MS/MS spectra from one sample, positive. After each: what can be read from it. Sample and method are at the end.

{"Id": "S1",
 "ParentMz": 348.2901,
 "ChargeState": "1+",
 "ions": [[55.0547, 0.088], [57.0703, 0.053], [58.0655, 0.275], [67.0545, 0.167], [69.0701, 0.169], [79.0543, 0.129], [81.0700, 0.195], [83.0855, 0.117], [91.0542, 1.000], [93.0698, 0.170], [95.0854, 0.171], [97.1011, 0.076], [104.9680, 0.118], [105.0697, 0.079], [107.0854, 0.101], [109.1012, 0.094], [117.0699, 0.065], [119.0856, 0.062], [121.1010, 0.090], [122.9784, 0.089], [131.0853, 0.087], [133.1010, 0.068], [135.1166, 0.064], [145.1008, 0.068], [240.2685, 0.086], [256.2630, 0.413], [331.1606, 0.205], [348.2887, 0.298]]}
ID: Composition C22H38NO2+; not identified further. Estimated probability 0.97. tR 3.6 min.
Peak formulas, by exact mass: 55.0547 = C4H7+; 57.0703 = C4H9+; 67.0545 = C5H7+; 69.0701 = C5H9+; 79.0543 = C6H7+; 81.0700 = C6H9+; 83.0855 = C6H11+; 91.0542 = C7H7+; 93.0698 = C7H9+; 95.0854 = C7H11+; 97.1011 = C7H13+; 105.0697 = C8H9+; 107.0854 = C8H11+; 109.1012 = C8H13+; 117.0699 = C9H9+; 119.0856 = C9H11+; 121.1010 = C9H13+; 131.0853 = C10H11+; 133.1010 = C10H13+; 135.1166 = C10H15+; 145.1008 = C11H13+; 240.2685 = C16H34N+; 256.2630 = C16H34NO+ (C6H4O lost); 348.2887 = C22H38NO2+ precursor

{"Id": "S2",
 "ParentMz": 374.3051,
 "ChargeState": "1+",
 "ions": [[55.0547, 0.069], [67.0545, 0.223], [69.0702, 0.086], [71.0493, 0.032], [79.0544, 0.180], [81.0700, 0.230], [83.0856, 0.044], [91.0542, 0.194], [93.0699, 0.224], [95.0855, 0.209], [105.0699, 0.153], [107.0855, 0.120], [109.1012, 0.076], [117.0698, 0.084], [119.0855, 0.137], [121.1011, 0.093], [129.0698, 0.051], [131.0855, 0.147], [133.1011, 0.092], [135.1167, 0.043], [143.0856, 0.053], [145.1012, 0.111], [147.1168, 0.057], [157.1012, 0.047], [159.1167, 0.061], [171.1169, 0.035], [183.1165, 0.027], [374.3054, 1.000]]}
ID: Composition C24H40NO2+; not identified further. Estimated probability 0.99. tR 3.7 min.
Peak formulas, by exact mass: 55.0547 = C4H7+; 67.0545 = C5H7+; 69.0702 = C5H9+; 71.0493 = C4H7O+; 79.0544 = C6H7+; 81.0700 = C6H9+; 83.0856 = C6H11+; 91.0542 = C7H7+; 93.0699 = C7H9+; 95.0855 = C7H11+; 105.0699 = C8H9+; 107.0855 = C8H11+; 109.1012 = C8H13+; 117.0698 = C9H9+; 119.0855 = C9H11+; 121.1011 = C9H13+; 129.0698 = C10H9+; 131.0855 = C10H11+; 133.1011 = C10H13+; 135.1167 = C10H15+; 143.0856 = C11H11+; 145.1012 = C11H13+; 147.1168 = C11H15+; 157.1012 = C12H13+; 159.1167 = C12H15+; 171.1169 = C13H15+; 183.1165 = C14H15+; 374.3054 = C24H40NO2+ precursor

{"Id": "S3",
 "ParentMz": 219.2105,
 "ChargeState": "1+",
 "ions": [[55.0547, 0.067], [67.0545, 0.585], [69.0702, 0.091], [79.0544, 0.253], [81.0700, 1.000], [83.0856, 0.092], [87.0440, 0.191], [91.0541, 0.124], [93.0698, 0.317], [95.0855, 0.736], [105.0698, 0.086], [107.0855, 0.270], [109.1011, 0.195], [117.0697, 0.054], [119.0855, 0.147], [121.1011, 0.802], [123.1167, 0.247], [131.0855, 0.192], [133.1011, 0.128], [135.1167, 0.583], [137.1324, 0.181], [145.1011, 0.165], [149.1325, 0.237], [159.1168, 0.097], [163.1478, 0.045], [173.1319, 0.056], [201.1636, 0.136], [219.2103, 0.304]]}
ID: Composition C16H27+; not identified further. Estimated probability 1.00. tR 3.8 min.
Peak formulas, by exact mass: 55.0547 = C4H7+; 67.0545 = C5H7+; 69.0702 = C5H9+; 79.0544 = C6H7+; 81.0700 = C6H9+; 83.0856 = C6H11+; 91.0541 = C7H7+; 93.0698 = C7H9+; 95.0855 = C7H11+; 105.0698 = C8H9+; 107.0855 = C8H11+; 109.1011 = C8H13+; 119.0855 = C9H11+; 121.1011 = C9H13+ (C7H14 lost); 123.1167 = C9H15+ (C7H12 lost); 133.1011 = C10H13+ (C6H14 lost); 135.1167 = C10H15+ (C6H12 lost); 137.1324 = C10H17+ (C6H10 lost); 149.1325 = C11H17+ (C5H10 lost); 163.1478 = C12H19+ (C4H8 lost); 219.2103 = C16H27+ precursor

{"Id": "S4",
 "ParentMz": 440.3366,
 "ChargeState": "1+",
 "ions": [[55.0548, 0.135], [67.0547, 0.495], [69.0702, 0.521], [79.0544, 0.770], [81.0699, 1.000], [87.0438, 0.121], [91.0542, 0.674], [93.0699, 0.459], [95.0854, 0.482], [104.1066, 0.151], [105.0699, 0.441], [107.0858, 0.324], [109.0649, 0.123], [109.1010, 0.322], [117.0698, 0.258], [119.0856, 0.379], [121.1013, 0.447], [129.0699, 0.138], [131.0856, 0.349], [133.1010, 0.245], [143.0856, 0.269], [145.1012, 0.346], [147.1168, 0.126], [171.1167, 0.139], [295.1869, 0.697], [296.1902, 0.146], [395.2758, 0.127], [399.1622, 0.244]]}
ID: Likely formula C25H42O5 ([M+NH4]+, ion C25H46NO5+). Estimated probability 0.92. tR 3.8 min.
Peak formulas, by exact mass: 55.0548 = C4H7+; 67.0547 = C5H7+; 69.0702 = C5H9+; 79.0544 = C6H7+; 81.0699 = C6H9+; 87.0438 = C4H7O2+; 91.0542 = C7H7+; 93.0699 = C7H9+; 95.0854 = C7H11+; 105.0699 = C8H9+; 107.0858 = C8H11+; 109.0649 = C7H9O+; 109.1010 = C8H13+; 117.0698 = C9H9+; 119.0856 = C9H11+; 121.1013 = C9H13+; 129.0699 = C10H9+; 131.0856 = C10H11+; 133.1010 = C10H13+; 143.0856 = C11H11+; 145.1012 = C11H13+; 147.1168 = C11H15+; 171.1167 = C13H15+

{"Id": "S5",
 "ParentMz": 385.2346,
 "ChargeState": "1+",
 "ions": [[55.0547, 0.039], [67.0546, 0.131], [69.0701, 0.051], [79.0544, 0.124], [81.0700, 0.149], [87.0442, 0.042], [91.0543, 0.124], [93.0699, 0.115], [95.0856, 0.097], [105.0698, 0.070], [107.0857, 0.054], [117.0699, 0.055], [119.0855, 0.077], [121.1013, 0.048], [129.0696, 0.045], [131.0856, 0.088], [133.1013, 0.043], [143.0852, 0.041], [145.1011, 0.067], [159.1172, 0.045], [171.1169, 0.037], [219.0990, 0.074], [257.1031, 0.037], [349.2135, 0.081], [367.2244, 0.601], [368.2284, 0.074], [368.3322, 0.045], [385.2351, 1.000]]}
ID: Likely formula C22H34O4 ([M+Na]+, ion C22H34NaO4+). Estimated probability 0.94. tR 3.8 min.
Peak formulas, by exact mass: 55.0547 = C4H7+; 67.0546 = C5H7+; 69.0701 = C5H9+; 79.0544 = C6H7+; 81.0700 = C6H9+; 87.0442 = C4H7O2+; 91.0543 = C7H7+; 93.0699 = C7H9+; 95.0856 = C7H11+; 105.0698 = C8H9+; 107.0857 = C8H11+; 117.0699 = C9H9+; 119.0855 = C9H11+; 121.1013 = C9H13+; 129.0696 = C10H9+; 131.0856 = C10H11+; 133.1013 = C10H13+; 143.0852 = C11H11+; 145.1011 = C11H13+; 159.1172 = C12H15+; 171.1169 = C13H15+; 219.0990 = C11H16NaO3+; 367.2244 = C22H32NaO3+ (H2O lost); 385.2351 = C22H34NaO4+ precursor

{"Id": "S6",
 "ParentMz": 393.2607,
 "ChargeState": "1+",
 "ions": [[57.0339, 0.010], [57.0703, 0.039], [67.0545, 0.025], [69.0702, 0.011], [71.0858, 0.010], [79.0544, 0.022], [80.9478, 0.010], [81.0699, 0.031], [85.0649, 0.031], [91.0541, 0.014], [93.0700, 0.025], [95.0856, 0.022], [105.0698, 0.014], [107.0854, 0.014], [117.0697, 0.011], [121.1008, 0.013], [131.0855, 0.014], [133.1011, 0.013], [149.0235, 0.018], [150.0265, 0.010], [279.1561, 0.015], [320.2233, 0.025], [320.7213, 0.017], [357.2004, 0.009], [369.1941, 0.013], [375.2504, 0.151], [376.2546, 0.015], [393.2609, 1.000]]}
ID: Likely formula C21H38O5 ([M+Na]+, ion C21H38NaO5+). Estimated probability 0.98. tR 3.9 min.
Peak formulas, by exact mass: 57.0339 = C3H5O+; 57.0703 = C4H9+; 67.0545 = C5H7+; 69.0702 = C5H9+; 71.0858 = C5H11+; 79.0544 = C6H7+; 81.0699 = C6H9+; 85.0649 = C5H9O+; 91.0541 = C7H7+; 93.0700 = C7H9+; 95.0856 = C7H11+; 105.0698 = C8H9+; 107.0854 = C8H11+; 117.0697 = C9H9+; 121.1008 = C9H13+; 131.0855 = C10H11+; 133.1011 = C10H13+; 279.1561 = C14H24NaO4+; 375.2504 = C21H36NaO4+ (H2O lost); 393.2609 = C21H38NaO5+ precursor

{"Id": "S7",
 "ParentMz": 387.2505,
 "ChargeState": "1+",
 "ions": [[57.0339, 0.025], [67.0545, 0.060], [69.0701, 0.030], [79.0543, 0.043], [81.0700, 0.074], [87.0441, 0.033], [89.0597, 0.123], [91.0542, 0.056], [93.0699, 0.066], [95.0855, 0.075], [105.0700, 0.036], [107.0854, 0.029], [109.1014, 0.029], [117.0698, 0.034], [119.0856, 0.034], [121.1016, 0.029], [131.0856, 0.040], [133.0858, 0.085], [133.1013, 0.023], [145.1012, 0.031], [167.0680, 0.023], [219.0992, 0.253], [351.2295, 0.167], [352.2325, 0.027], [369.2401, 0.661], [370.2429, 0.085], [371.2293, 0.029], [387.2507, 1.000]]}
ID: Likely formula C22H36O4 ([M+Na]+, ion C22H36NaO4+). Estimated probability 1.00. tR 4.0 min.
Structure candidates for C22H36O4 [M+Na]+, most likely first: Ciprostene (calcium salt), CCCCCC(O)C=CC1C(O)CC2(C)CC(=CCCCC(=O)O)CC12, p=46%; CCCCC(C)(O)CC=CC1C(O)CC2C=C(CCCCC(=O)O)CC21, p=8%; Premacrophorintriol-II, CC(=CCC12OC1C(O)C(C)=CC2O)CCC=C(C)CCCC(C)(C)O, p=5%; none of these, p=41%
Peak formulas, by exact mass: 67.0545 = C5H7+; 69.0701 = C5H9+; 79.0543 = C6H7+; 81.0700 = C6H9+; 87.0441 = C4H7O2+; 91.0542 = C7H7+; 93.0699 = C7H9+; 95.0855 = C7H11+; 105.0700 = C8H9+; 107.0854 = C8H11+; 109.1014 = C8H13+; 117.0698 = C9H9+; 119.0856 = C9H11+; 121.1016 = C9H13+; 131.0856 = C10H11+; 145.1012 = C11H13+; 219.0992 = C11H16NaO3+; 369.2401 = C22H34NaO3+ (H2O lost); 387.2507 = C22H36NaO4+ precursor

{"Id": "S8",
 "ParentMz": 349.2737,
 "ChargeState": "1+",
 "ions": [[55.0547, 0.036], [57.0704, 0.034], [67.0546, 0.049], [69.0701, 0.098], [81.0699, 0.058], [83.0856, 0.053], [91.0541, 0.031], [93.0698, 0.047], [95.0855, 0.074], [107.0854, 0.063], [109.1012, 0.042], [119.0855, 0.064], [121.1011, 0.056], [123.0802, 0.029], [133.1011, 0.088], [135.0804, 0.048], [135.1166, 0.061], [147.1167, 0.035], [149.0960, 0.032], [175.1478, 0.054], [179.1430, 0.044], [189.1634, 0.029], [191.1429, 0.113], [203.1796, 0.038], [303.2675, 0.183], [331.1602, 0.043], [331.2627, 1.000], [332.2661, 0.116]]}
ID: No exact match. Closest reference: FA 18:3 ([M+H-H2O]+ 261.2213), shifted by +88.0524 (+C4H8O2). That gives C22H37O3+. Treat the relationship as a lead only. tR 4.2 min.
Peak formulas, by exact mass: 55.0547 = C4H7+; 57.0704 = C4H9+; 67.0546 = C5H7+; 69.0701 = C5H9+; 81.0699 = C6H9+; 83.0856 = C6H11+; 91.0541 = C7H7+; 93.0698 = C7H9+; 95.0855 = C7H11+; 107.0854 = C8H11+; 109.1012 = C8H13+; 119.0855 = C9H11+; 121.1011 = C9H13+; 123.0802 = C8H11O+; 133.1011 = C10H13+; 135.0804 = C9H11O+; 135.1166 = C10H15+; 147.1167 = C11H15+; 149.0960 = C10H13O+; 175.1478 = C13H19+; 179.1430 = C12H19O+; 189.1634 = C14H21+; 203.1796 = C15H23+; 331.2627 = C22H35O2+ (H2O lost)

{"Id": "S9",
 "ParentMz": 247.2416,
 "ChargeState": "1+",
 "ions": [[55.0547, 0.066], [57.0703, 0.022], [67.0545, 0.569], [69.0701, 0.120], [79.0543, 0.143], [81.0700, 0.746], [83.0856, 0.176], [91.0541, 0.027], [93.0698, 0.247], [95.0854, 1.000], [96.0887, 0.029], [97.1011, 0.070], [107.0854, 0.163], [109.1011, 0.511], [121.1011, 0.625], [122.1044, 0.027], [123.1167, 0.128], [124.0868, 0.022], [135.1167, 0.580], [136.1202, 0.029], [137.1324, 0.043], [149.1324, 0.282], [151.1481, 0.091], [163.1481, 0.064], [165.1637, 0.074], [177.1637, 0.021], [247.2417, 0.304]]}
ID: Composition C18H31+; not identified further. Estimated probability 1.00. tR 4.2 min.
Peak formulas, by exact mass: 55.0547 = C4H7+; 67.0545 = C5H7+; 69.0701 = C5H9+; 79.0543 = C6H7+; 81.0700 = C6H9+; 83.0856 = C6H11+; 93.0698 = C7H9+; 95.0854 = C7H11+; 97.1011 = C7H13+; 107.0854 = C8H11+; 109.1011 = C8H13+; 121.1011 = C9H13+; 123.1167 = C9H15+; 135.1167 = C10H15+; 137.1324 = C10H17+; 149.1324 = C11H17+ (C7H14 lost); 151.1481 = C11H19+ (C7H12 lost); 163.1481 = C12H19+ (C6H12 lost); 165.1637 = C12H21+ (C6H10 lost); 247.2417 = C18H31+ precursor

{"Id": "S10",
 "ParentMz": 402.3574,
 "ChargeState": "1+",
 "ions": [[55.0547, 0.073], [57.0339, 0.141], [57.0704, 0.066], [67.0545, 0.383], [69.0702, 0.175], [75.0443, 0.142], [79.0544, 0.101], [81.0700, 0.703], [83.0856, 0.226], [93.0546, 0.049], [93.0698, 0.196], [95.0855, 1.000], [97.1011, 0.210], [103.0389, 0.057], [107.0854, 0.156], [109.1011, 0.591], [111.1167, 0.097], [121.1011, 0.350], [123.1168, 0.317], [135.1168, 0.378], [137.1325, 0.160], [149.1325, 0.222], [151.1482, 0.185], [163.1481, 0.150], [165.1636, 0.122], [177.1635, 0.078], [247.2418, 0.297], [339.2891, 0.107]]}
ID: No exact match. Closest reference: MG 18:1 ([M+NH4]+ 374.3265), shifted by +28.0313 (+C2H4). Ion C23H48NO4+, neutral C23H44O4. The formula is firmer than the structure. tR 4.2 min.
Peak formulas, by exact mass: 75.0443 = C3H7O2+; 79.0544 = C6H7+; 81.0700 = C6H9+; 83.0856 = C6H11+; 93.0698 = C7H9+; 95.0855 = C7H11+; 97.1011 = C7H13+; 107.0854 = C8H11+; 109.1011 = C8H13+; 111.1167 = C8H15+; 121.1011 = C9H13+; 123.1168 = C9H15+; 135.1168 = C10H15+; 137.1325 = C10H17+; 149.1325 = C11H17+; 151.1482 = C11H19+; 163.1481 = C12H19+; 165.1636 = C12H21+; 177.1635 = C13H21+; 339.2891 = C21H39O3+ (C2H9NO lost)

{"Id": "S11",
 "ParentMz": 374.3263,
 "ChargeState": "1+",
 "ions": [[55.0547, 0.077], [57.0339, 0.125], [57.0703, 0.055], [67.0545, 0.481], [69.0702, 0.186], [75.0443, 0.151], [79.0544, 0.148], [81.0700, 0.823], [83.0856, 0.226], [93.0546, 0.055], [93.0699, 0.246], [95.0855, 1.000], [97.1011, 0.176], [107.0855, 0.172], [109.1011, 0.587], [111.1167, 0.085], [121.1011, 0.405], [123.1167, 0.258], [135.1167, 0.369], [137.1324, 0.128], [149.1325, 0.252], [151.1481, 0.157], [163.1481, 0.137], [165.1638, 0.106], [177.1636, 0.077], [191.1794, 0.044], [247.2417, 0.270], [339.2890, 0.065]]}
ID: C21H40O4, [M+NH4]+: MG 18:1 or an isomer (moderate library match). Compound class: monoacylglycerol. tR 4.3 min.
Peak formulas, by exact mass: 75.0443 = C3H7O2+; 79.0544 = C6H7+; 81.0700 = C6H9+; 83.0856 = C6H11+; 93.0699 = C7H9+; 95.0855 = C7H11+; 97.1011 = C7H13+; 107.0855 = C8H11+; 109.1011 = C8H13+; 111.1167 = C8H15+; 121.1011 = C9H13+; 123.1167 = C9H15+; 135.1167 = C10H15+; 137.1324 = C10H17+; 149.1325 = C11H17+; 151.1481 = C11H19+; 163.1481 = C12H19+; 165.1638 = C12H21+; 177.1636 = C13H21+; 191.1794 = C14H23+; 247.2417 = C18H31+; 339.2890 = C21H39O3+ (H2O + NH3 lost)

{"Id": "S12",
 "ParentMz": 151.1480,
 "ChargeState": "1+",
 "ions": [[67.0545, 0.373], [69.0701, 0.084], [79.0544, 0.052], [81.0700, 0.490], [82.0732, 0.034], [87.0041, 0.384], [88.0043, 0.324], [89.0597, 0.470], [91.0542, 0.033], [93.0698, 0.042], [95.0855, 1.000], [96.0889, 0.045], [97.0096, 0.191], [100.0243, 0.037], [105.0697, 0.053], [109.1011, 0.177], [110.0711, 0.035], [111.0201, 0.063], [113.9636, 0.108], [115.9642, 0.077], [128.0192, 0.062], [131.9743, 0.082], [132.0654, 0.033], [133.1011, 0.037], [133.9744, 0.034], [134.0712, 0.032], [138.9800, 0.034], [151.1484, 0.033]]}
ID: Composition C11H19+; not identified further. Estimated probability 0.99. tR 4.3 min.
Structure candidates for C11H20O [M+H-H2O]+, most likely first: CC=CC=CC(O)CCCCC (in silico), p=4%; undeca-1,3-dien-5-ol, C=CC=CC(O)CCCCCC, p=4%; none of these, p=92%
Peak formulas, by exact mass: 67.0545 = C5H7+ (C6H12 lost); 69.0701 = C5H9+ (C6H10 lost); 79.0544 = C6H7+ (C5H12 lost); 81.0700 = C6H9+ (C5H10 lost); 93.0698 = C7H9+ (C4H10 lost); 95.0855 = C7H11+ (C4H8 lost); 109.1011 = C8H13+ (C3H6 lost); 151.1484 = C11H19+ precursor

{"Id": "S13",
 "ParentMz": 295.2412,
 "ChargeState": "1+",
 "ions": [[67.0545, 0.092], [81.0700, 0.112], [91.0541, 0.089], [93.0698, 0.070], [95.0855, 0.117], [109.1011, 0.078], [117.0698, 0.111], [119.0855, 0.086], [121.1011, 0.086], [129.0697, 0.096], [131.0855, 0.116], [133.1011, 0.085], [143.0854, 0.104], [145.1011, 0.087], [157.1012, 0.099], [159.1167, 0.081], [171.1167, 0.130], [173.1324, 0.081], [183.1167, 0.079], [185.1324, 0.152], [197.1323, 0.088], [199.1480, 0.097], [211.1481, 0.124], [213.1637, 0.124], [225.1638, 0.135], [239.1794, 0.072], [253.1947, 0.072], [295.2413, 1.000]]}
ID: Composition C22H31+; not identified further. Estimated probability 0.92. tR 4.3 min.
Peak formulas, by exact mass: 67.0545 = C5H7+; 81.0700 = C6H9+; 91.0541 = C7H7+; 93.0698 = C7H9+; 95.0855 = C7H11+; 109.1011 = C8H13+; 117.0698 = C9H9+; 119.0855 = C9H11+; 121.1011 = C9H13+; 129.0697 = C10H9+; 131.0855 = C10H11+; 133.1011 = C10H13+; 143.0854 = C11H11+; 145.1011 = C11H13+; 157.1012 = C12H13+; 159.1167 = C12H15+; 171.1167 = C13H15+; 173.1324 = C13H17+; 183.1167 = C14H15+; 185.1324 = C14H17+; 197.1323 = C15H17+ (C7H14 lost); 199.1480 = C15H19+ (C7H12 lost); 211.1481 = C16H19+ (C6H12 lost); 213.1637 = C16H21+ (C6H10 lost); 225.1638 = C17H21+ (C5H10 lost); 239.1794 = C18H23+ (C4H8 lost); 253.1947 = C19H25+ (C3H6 lost); 295.2413 = C22H31+ precursor

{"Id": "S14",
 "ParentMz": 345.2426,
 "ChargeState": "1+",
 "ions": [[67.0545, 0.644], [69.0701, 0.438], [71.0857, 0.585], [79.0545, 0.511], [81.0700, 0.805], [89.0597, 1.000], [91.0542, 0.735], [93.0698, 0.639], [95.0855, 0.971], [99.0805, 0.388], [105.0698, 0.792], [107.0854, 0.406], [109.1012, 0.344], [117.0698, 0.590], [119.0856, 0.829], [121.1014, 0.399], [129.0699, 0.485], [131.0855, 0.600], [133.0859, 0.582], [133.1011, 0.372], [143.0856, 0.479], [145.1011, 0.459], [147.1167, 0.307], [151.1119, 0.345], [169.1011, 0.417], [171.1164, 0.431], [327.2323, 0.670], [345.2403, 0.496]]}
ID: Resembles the [M+H-H2O]+ spectrum of FA 20:4;O (m/z 303.2319); the precursor differs by +C2H2O. That gives C22H33O3+. Treat the relationship as a lead only. tR 4.3 min.
Peak formulas, by exact mass: 67.0545 = C5H7+; 69.0701 = C5H9+; 71.0857 = C5H11+; 79.0545 = C6H7+; 81.0700 = C6H9+; 91.0542 = C7H7+; 93.0698 = C7H9+; 95.0855 = C7H11+; 99.0805 = C6H11O+; 105.0698 = C8H9+; 107.0854 = C8H11+; 109.1012 = C8H13+; 117.0698 = C9H9+; 119.0856 = C9H11+; 121.1014 = C9H13+; 129.0699 = C10H9+; 131.0855 = C10H11+; 133.1011 = C10H13+; 143.0856 = C11H11+; 145.1011 = C11H13+; 147.1167 = C11H15+; 151.1119 = C10H15O+; 171.1164 = C13H15+; 327.2323 = C22H31O2+ (H2O lost); 345.2403 = C22H33O3+ precursor

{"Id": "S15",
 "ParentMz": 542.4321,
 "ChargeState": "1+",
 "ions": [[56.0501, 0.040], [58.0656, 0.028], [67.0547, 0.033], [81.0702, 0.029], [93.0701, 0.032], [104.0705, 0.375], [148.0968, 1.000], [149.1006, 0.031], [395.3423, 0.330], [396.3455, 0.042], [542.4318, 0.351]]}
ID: Best formula C31H60NO4P as [M+H]+; not identified further. tR 4.3 min.
Peak formulas, by exact mass: 56.0501 = C3H6N+; 542.4318 = C31H61NO4P+ precursor

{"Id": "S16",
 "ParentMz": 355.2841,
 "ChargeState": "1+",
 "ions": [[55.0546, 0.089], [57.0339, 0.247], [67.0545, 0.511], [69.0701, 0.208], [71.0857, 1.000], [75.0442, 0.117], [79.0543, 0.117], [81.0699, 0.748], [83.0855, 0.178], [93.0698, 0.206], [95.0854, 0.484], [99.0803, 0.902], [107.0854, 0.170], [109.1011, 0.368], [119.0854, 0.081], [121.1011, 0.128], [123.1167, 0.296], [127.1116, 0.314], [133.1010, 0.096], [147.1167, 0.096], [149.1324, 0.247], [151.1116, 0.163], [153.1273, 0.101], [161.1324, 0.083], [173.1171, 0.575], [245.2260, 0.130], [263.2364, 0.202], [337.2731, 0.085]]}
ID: Composition C21H39O4+; not identified further. Estimated probability 1.00. tR 4.3 min.
Peak formulas, by exact mass: 55.0546 = C4H7+; 57.0339 = C3H5O+; 67.0545 = C5H7+; 69.0701 = C5H9+; 71.0857 = C5H11+; 75.0442 = C3H7O2+; 79.0543 = C6H7+; 81.0699 = C6H9+; 83.0855 = C6H11+; 93.0698 = C7H9+; 95.0854 = C7H11+; 99.0803 = C6H11O+; 107.0854 = C8H11+; 109.1011 = C8H13+; 119.0854 = C9H11+; 121.1011 = C9H13+; 123.1167 = C9H15+; 127.1116 = C8H15O+; 133.1010 = C10H13+; 147.1167 = C11H15+; 149.1324 = C11H17+; 151.1116 = C10H15O+; 153.1273 = C10H17O+; 161.1324 = C12H17+; 173.1171 = C9H17O3+; 245.2260 = C18H29+; 263.2364 = C18H31O+ (C3H8O3 lost); 337.2731 = C21H37O3+ (H2O lost)

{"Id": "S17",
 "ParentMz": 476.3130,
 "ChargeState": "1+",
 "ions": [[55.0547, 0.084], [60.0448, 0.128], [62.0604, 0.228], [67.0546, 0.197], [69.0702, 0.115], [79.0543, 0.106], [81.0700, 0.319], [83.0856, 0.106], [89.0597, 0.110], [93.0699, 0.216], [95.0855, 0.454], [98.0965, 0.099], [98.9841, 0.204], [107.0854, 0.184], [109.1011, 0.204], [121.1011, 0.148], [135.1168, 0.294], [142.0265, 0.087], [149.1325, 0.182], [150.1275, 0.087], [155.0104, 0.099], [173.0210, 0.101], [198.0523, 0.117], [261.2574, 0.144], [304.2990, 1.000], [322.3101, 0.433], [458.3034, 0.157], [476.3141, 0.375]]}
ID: Likely formula C24H46NO6P ([M+H]+, ion C24H47NO6P+). Estimated probability 0.89. tR 4.4 min.
Peak formulas, by exact mass: 55.0547 = C4H7+; 60.0448 = C2H6NO+; 62.0604 = C2H8NO+; 67.0546 = C5H7+; 69.0702 = C5H9+; 79.0543 = C6H7+; 81.0700 = C6H9+; 83.0856 = C6H11+; 93.0699 = C7H9+; 95.0855 = C7H11+; 98.0965 = C6H12N+; 98.9841 = H4O4P+; 107.0854 = C8H11+; 109.1011 = C8H13+; 121.1011 = C9H13+; 135.1168 = C10H15+; 142.0265 = C2H9NO4P+; 149.1325 = C11H17+; 150.1275 = C10H16N+; 155.0104 = C3H8O5P+; 173.0210 = C3H10O6P+; 198.0523 = C5H13NO5P+; 261.2574 = C19H33+; 304.2990 = C21H38N+; 322.3101 = C21H40NO+; 458.3034 = C24H45NO5P+ (H2O lost); 476.3141 = C24H47NO6P+ precursor

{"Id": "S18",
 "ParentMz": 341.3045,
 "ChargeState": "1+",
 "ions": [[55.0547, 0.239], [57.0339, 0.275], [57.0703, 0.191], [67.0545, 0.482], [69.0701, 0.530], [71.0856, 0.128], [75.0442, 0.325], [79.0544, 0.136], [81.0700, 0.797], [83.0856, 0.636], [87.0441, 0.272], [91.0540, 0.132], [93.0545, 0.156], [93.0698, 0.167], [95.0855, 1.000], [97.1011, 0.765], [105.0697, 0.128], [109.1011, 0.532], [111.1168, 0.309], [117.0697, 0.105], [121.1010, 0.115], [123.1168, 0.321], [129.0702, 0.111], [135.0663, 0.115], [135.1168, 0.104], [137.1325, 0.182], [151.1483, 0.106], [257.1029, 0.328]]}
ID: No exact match. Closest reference: MG 18:1 ([M+H-H2O]+ 339.2894), shifted by +2.0157 (+H2). Ion formula C21H41O3+. The scaffold is a hypothesis. tR 4.4 min.
Peak formulas, by exact mass: 55.0547 = C4H7+; 57.0339 = C3H5O+; 57.0703 = C4H9+; 67.0545 = C5H7+; 69.0701 = C5H9+; 71.0856 = C5H11+; 79.0544 = C6H7+; 81.0700 = C6H9+; 83.0856 = C6H11+; 91.0540 = C7H7+; 93.0698 = C7H9+; 95.0855 = C7H11+; 97.1011 = C7H13+; 105.0697 = C8H9+; 109.1011 = C8H13+; 111.1168 = C8H15+; 121.1010 = C9H13+; 123.1168 = C9H15+; 135.1168 = C10H15+; 137.1325 = C10H17+; 151.1483 = C11H19+

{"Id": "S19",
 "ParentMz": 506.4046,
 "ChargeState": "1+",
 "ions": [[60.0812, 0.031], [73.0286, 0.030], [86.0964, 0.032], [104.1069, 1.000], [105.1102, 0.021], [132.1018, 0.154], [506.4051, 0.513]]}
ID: Precursor ion composition C27H56NO7+; no structure assigned. tR 4.4 min.

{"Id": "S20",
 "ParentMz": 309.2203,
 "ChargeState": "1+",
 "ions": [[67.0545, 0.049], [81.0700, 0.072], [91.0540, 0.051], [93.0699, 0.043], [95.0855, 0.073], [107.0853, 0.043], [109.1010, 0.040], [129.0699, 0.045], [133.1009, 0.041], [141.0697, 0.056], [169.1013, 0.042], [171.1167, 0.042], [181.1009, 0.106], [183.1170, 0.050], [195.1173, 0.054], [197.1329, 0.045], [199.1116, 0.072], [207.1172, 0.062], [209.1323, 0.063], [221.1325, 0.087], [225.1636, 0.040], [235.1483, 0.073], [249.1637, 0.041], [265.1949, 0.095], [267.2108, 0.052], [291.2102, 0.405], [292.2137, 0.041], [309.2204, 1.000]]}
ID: Composition C22H29O+; not identified further. Estimated probability 0.92. tR 4.4 min.
Peak formulas, by exact mass: 67.0545 = C5H7+; 81.0700 = C6H9+; 91.0540 = C7H7+; 93.0699 = C7H9+; 95.0855 = C7H11+; 107.0853 = C8H11+; 109.1010 = C8H13+; 129.0699 = C10H9+; 133.1009 = C10H13+; 141.0697 = C11H9+; 169.1013 = C13H13+; 171.1167 = C13H15+; 181.1009 = C14H13+; 183.1170 = C14H15+; 195.1173 = C15H15+; 197.1329 = C15H17+; 199.1116 = C14H15O+; 207.1172 = C16H15+; 209.1323 = C16H17+; 221.1325 = C17H17+ (C5H12O lost); 225.1636 = C17H21+ (C5H8O lost); 235.1483 = C18H19+ (C4H10O lost); 249.1637 = C19H21+ (C3H8O lost); 265.1949 = C20H25+ (C2H4O lost); 267.2108 = C20H27+ (C2H2O lost); 291.2102 = C22H27+ (H2O lost); 309.2204 = C22H29O+ precursor

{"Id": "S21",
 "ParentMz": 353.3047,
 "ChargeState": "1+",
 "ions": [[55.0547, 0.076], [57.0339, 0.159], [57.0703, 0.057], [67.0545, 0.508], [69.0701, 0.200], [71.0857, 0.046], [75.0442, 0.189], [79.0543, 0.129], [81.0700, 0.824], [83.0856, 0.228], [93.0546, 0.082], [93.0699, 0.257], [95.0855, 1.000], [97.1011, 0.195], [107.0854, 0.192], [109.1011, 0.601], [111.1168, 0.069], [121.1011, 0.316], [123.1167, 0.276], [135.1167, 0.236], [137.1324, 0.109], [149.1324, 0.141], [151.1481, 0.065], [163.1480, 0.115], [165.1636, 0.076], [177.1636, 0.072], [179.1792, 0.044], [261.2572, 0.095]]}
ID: Composition C22H41O3+; not identified further. Class: Glycerolipids. Estimated probability 1.00. tR 4.5 min.
Peak formulas, by exact mass: 55.0547 = C4H7+; 57.0339 = C3H5O+; 57.0703 = C4H9+; 67.0545 = C5H7+; 69.0701 = C5H9+; 71.0857 = C5H11+; 75.0442 = C3H7O2+; 79.0543 = C6H7+; 81.0700 = C6H9+; 83.0856 = C6H11+; 93.0546 = C3H9O3+; 93.0699 = C7H9+; 95.0855 = C7H11+; 97.1011 = C7H13+; 107.0854 = C8H11+; 109.1011 = C8H13+; 111.1168 = C8H15+; 121.1011 = C9H13+; 123.1167 = C9H15+; 135.1167 = C10H15+; 137.1324 = C10H17+; 149.1324 = C11H17+; 151.1481 = C11H19+; 163.1480 = C12H19+; 165.1636 = C12H21+; 177.1636 = C13H21+; 179.1792 = C13H23+; 261.2572 = C19H33+ (C3H8O3 lost)

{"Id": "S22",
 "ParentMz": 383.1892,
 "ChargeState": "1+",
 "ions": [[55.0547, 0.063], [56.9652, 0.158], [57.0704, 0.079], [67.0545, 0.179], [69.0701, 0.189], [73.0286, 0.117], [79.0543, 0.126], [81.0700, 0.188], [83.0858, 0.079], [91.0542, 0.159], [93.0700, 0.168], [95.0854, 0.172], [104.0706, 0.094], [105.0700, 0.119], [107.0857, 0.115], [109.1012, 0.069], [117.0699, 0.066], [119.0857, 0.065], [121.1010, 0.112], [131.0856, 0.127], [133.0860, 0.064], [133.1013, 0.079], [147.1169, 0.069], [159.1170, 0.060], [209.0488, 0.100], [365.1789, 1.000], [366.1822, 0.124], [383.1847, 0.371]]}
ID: Level 4: C20H31O5S+. tR 4.5 min.
Peak formulas, by exact mass: 55.0547 = C4H7+; 57.0704 = C4H9+; 67.0545 = C5H7+; 69.0701 = C5H9+; 73.0286 = C3H5O2+; 79.0543 = C6H7+; 81.0700 = C6H9+; 83.0858 = C6H11+; 91.0542 = C7H7+; 93.0700 = C7H9+; 95.0854 = C7H11+; 105.0700 = C8H9+; 107.0857 = C8H11+; 109.1012 = C8H13+; 117.0699 = C9H9+; 119.0857 = C9H11+; 121.1010 = C9H13+; 131.0856 = C10H11+; 133.1013 = C10H13+; 147.1169 = C11H15+; 159.1170 = C12H15+; 365.1789 = C20H29O4S+ (H2O lost); 383.1847 = C20H31O5S+ precursor

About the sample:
Source given for the study: environmental samples
MS platform: Q Exactive
Preparation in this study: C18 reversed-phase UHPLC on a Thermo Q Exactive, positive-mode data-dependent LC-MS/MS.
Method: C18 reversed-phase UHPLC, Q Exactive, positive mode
Data set: EMP 500 Metabolomics
